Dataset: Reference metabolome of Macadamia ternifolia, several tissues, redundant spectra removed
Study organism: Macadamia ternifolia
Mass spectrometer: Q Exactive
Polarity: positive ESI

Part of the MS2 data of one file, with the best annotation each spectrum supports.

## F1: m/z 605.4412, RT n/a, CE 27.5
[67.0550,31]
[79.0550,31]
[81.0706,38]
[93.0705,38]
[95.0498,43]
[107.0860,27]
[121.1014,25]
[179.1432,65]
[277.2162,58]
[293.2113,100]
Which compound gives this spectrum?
The ion is C36H61O7+. (p = 0.93).
Assigned peaks: 293.2113 C18H29O3+; 277.2162 C18H29O2+; 179.1432 C12H19O+; 121.1014 C9H13+; 107.0860 C8H11+; 95.0498 C6H7O+; 93.0705 C7H9+; 81.0706 C6H9+; 79.0550 C6H7+; 67.0550 C5H7+

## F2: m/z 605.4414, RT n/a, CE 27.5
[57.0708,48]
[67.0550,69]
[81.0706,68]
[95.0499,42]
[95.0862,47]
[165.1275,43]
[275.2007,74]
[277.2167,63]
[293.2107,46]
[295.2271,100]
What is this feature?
The ion is C36H61O7+. (p = 0.93).
Assigned peaks: 295.2271 C18H31O3+; 277.2167 C18H29O2+; 275.2007 C18H27O2+; 165.1275 C11H17O+; 95.0862 C7H11+; 95.0499 C6H7O+; 81.0706 C6H9+; 67.0550 C5H7+; 57.0708 C4H9+

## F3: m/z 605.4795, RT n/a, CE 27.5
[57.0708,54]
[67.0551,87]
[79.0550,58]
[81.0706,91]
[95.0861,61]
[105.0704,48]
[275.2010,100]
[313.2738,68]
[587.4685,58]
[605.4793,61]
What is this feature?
The ion is C37H65O6+. (p = 0.94).
Assigned peaks: 605.4793 precursor; 587.4685 C37H63O5+ loss of H2O; 313.2738 C19H37O3+; 275.2010 C18H27O2+; 105.0704 C8H9+; 95.0861 C7H11+; 81.0706 C6H9+; 79.0550 C6H7+; 67.0551 C5H7+; 57.0708 C4H9+

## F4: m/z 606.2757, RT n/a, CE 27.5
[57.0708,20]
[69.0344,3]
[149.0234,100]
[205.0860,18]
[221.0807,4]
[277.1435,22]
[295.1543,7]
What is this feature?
Ion C27H44NO14+, likely [M+NH4]+ of C27H40O14; structure open. (p = 0.99).
Assigned peaks: 295.1543 C16H23O5+; 277.1435 C16H21O4+; 205.0860 C12H13O3+; 149.0234 C8H5O3+; 57.0708 C4H9+

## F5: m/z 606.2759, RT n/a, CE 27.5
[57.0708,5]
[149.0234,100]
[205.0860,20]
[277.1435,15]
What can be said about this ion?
Ion C27H44NO14+, likely [M+NH4]+ of C27H40O14; structure open. (p = 0.99).
Assigned peaks: 277.1435 C16H21O4+; 205.0860 C12H13O3+; 149.0234 C8H5O3+; 57.0708 C4H9+

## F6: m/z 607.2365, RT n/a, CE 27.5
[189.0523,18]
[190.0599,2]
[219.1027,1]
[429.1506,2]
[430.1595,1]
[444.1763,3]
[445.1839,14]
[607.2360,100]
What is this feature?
Ion C28H40NaO13+, likely [M+Na]+ of C28H40O13; structure open. Likely class: Lignan glycosides. (p = 0.97).
Assigned peaks: 607.2360 precursor; 445.1839 C22H30NaO8+; 444.1763 C22H29NaO8+•; 190.0599 C9H11NaO3+•; 189.0523 C9H10NaO3+
Possible structures for C28H40O13 [M+Na]+ (probability): COc1cc(CC(CO)C(CO)Cc2cc(OC)c(OC3OC(CO)C(O)C(O)C3O)c(OC)c2)cc(OC)c1O, p=0.45; COCC(Cc1cc(OC)c(O)c(OC)c1)C(COC1OC(CO)C(O)C(O)C1O)Cc1cc(O)c(O)c(OC)c1, p=0.04; COc1cc(CC(CO)C(COC2OC(CO)C(O)C(O)C2O)Cc2cc(OC)c(O)c(OC)c2)cc(OC)c1O, p=0.03; other, p=0.48

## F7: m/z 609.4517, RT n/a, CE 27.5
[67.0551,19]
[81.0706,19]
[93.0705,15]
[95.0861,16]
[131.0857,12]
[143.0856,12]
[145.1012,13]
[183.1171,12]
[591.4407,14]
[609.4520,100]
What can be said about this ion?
The ion is C39H61O5+. (p = 0.95).
Assigned peaks: 609.4520 precursor; 591.4407 C39H59O4+ loss of H2O; 183.1171 C14H15+; 145.1012 C11H13+; 143.0856 C11H11+; 131.0857 C10H11+; 95.0861 C7H11+; 93.0705 C7H9+; 81.0706 C6H9+; 67.0551 C5H7+

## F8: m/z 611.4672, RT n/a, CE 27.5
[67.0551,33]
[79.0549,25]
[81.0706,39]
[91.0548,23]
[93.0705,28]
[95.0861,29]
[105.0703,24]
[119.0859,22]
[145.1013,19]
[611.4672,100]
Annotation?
The ion is C39H63O5+. (p = 0.99).
Assigned peaks: 611.4672 precursor; 145.1013 C11H13+; 119.0859 C9H11+; 105.0703 C8H9+; 95.0861 C7H11+; 93.0705 C7H9+; 91.0548 C7H7+; 81.0706 C6H9+; 79.0549 C6H7+; 67.0551 C5H7+

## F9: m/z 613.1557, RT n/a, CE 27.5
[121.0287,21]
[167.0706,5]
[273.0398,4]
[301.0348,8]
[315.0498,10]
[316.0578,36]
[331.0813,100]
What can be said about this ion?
Ion C30H29O14+, likely [M+H]+ of C30H28O14; structure open. (p = 0.96).
Assigned peaks: 331.0813 C17H15O7+; 316.0578 C16H12O7+•; 315.0498 C16H11O7+; 301.0348 C15H9O7+; 273.0398 C14H9O6+; 167.0706 C9H11O3+; 121.0287 C7H5O2+
Possible structures for C30H28O14 [M+H]+ (probability): COc1cc(-c2cc(=O)c3c(O)c(OC)c(OC4OC(COC(=O)c5ccc(O)cc5)C(O)C(O)C4O)cc3o2)ccc1O, p=0.16; other, p=0.84

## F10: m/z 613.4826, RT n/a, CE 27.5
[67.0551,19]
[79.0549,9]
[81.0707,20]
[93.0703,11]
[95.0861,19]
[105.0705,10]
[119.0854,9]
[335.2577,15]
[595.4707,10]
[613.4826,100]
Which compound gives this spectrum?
Ion C39H65O5+, likely [M+H]+ of C39H64O5; structure open. (p = 0.95).
Assigned peaks: 613.4826 precursor; 335.2577 C21H35O3+; 119.0854 C9H11+; 105.0705 C8H9+; 95.0861 C7H11+; 93.0703 C7H9+; 81.0707 C6H9+; 79.0549 C6H7+; 67.0551 C5H7+

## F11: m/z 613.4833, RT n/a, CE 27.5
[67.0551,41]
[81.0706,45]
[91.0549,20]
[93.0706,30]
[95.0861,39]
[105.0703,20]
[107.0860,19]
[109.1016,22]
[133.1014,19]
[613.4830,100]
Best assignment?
Ion C39H65O5+, likely [M+H]+ of C39H64O5; structure open. (p = 0.98).
Assigned peaks: 613.4830 precursor; 133.1014 C10H13+; 109.1016 C8H13+; 107.0860 C8H11+; 105.0703 C8H9+; 95.0861 C7H11+; 93.0706 C7H9+; 91.0549 C7H7+; 81.0706 C6H9+; 67.0551 C5H7+

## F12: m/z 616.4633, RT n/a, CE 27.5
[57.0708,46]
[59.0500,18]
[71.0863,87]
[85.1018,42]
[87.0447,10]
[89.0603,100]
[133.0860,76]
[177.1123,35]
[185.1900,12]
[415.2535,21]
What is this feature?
Ion C30H66NO11+, likely [M+NH4]+ of C30H62O11; structure open. (p = 0.95).
Assigned peaks: 415.2535 C18H39O10+; 185.1900 C12H25O+; 177.1123 C8H17O4+; 133.0860 C6H13O3+; 89.0603 C4H9O2+; 87.0447 C4H7O2+; 85.1018 C6H13+; 71.0863 C5H11+; 59.0500 C3H7O+; 57.0708 C4H9+
Possible structures for C30H62O11 [M+NH4]+ (probability): CCCCCCCCCCOCCOCCOCCOCCOCCOCCOCCOCCOCCOCCO, p=0.46; other, p=0.54

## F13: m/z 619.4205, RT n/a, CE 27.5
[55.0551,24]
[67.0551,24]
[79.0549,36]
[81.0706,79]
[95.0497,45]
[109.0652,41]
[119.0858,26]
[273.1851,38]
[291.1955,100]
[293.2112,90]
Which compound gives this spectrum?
The ion is C36H59O8+. (p = 0.99).
Assigned peaks: 293.2112 C18H29O3+; 291.1955 C18H27O3+; 273.1851 C18H25O2+; 119.0858 C9H11+; 109.0652 C7H9O+; 95.0497 C6H7O+; 81.0706 C6H9+; 79.0549 C6H7+; 67.0551 C5H7+; 55.0551 C4H7+

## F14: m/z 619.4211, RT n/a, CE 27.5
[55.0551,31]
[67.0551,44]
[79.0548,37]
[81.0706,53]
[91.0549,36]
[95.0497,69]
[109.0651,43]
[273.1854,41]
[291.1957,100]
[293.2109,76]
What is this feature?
The ion is C36H59O8+. (p = 0.99).
Assigned peaks: 293.2109 C18H29O3+; 291.1957 C18H27O3+; 273.1854 C18H25O2+; 109.0651 C7H9O+; 95.0497 C6H7O+; 91.0549 C7H7+; 81.0706 C6H9+; 79.0548 C6H7+; 67.0551 C5H7+; 55.0551 C4H7+

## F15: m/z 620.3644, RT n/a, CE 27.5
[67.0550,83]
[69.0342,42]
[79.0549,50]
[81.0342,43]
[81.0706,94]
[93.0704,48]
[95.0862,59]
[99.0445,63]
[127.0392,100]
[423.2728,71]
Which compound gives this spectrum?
The ion is C30H54NO12+. (p = 1.00).
Assigned peaks: 127.0392 C6H7O3+; 99.0445 C5H7O2+; 95.0862 C7H11+; 93.0704 C7H9+; 81.0706 C6H9+; 81.0342 C5H5O+; 79.0549 C6H7+; 69.0342 C4H5O+; 67.0550 C5H7+

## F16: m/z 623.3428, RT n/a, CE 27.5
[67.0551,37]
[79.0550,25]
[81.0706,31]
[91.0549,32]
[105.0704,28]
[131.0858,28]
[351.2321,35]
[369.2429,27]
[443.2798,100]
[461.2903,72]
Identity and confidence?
The ion is C33H51O11+. (p = 0.97).
Assigned peaks: 461.2903 C27H41O6+; 443.2798 C27H39O5+; 369.2429 C24H33O3+; 351.2321 C24H31O2+; 131.0858 C10H11+; 105.0704 C8H9+; 91.0549 C7H7+; 81.0706 C6H9+; 79.0550 C6H7+; 67.0551 C5H7+

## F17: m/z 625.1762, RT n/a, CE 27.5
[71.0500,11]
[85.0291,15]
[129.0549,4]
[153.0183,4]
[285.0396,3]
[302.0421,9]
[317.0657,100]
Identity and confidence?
Putatively isorhamnetin-3-O-rutinoside (C28H32O16, [M+H]+): COc1cc(-c2oc3cc(O)cc(O)c3c(=O)c2OC2OC(COC3OC(C)C(O)C(O)C3O)C(O)C(O)C2O)ccc1O Ambiguous: COc1cc(-c2oc3cc(O)cc(O)c3c(=O)c2OCC2OC(OC3OC(C)C(O)C(O)C3O)C(O)C(O)C2O)ccc1O fits too.
Assigned peaks: 317.0657 C16H13O7+; 285.0396 C15H9O6+; 153.0183 C7H5O4+; 129.0549 C6H9O3+; 85.0291 C4H5O2+; 71.0500 C4H7O+

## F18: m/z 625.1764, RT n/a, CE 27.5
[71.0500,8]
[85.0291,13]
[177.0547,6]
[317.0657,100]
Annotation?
[M+H]+, C28H32O16, COc1cc(-c2oc3cc(O)cc(O)c3c(=O)c2OC2OC(COC3OC(C)C(O)C(O)C3O)C(O)C(O)C2O)ccc1O, isorhamnetin-3-O-rutinoside [level 2] The isomer Isorhamnetin 3-O-neohesperidoside (COc1cc(-c2oc3cc(O)cc(O)c3c(=O)c2OC2OC(CO)C(O)C(O)C2OC2OC(C)C(O)C(O)C2O)ccc1O) fits about as well.
Assigned peaks: 317.0657 C16H13O7+; 85.0291 C4H5O2+; 71.0500 C4H7O+

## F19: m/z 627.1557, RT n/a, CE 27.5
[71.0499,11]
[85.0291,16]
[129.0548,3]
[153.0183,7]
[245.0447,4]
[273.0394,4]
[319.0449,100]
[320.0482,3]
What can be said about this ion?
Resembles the [M+H]+ spectrum of a known compound (CC1OC(OCC2OC(Oc3c(-c4cccc(O)c4O)oc4cc(O)cc(O)c4c3=O)C(O)C(O)C2O)C(O)C(O)C1O, m/z 611.1607); the precursor differs by +O. Formula C27H30O17, [M+H]+. Reads as an extra oxygen (hydroxylated or oxidized form).
Assigned peaks: 319.0449 C15H11O8+; 273.0394 C14H9O6+; 245.0447 C13H9O5+; 153.0183 C7H5O4+; 129.0548 C6H9O3+; 85.0291 C4H5O2+; 71.0499 C4H7O+

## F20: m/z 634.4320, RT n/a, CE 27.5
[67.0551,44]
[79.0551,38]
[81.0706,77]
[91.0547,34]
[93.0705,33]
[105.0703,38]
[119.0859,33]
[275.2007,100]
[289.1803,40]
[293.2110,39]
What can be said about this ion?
Ion C36H60NO8+, likely [M+NH4]+ of C36H56O8; structure open. (p = 0.98).
Assigned peaks: 293.2110 C18H29O3+; 289.1803 C18H25O3+; 275.2007 C18H27O2+; 119.0859 C9H11+; 105.0703 C8H9+; 93.0705 C7H9+; 91.0547 C7H7+; 81.0706 C6H9+; 79.0551 C6H7+; 67.0551 C5H7+
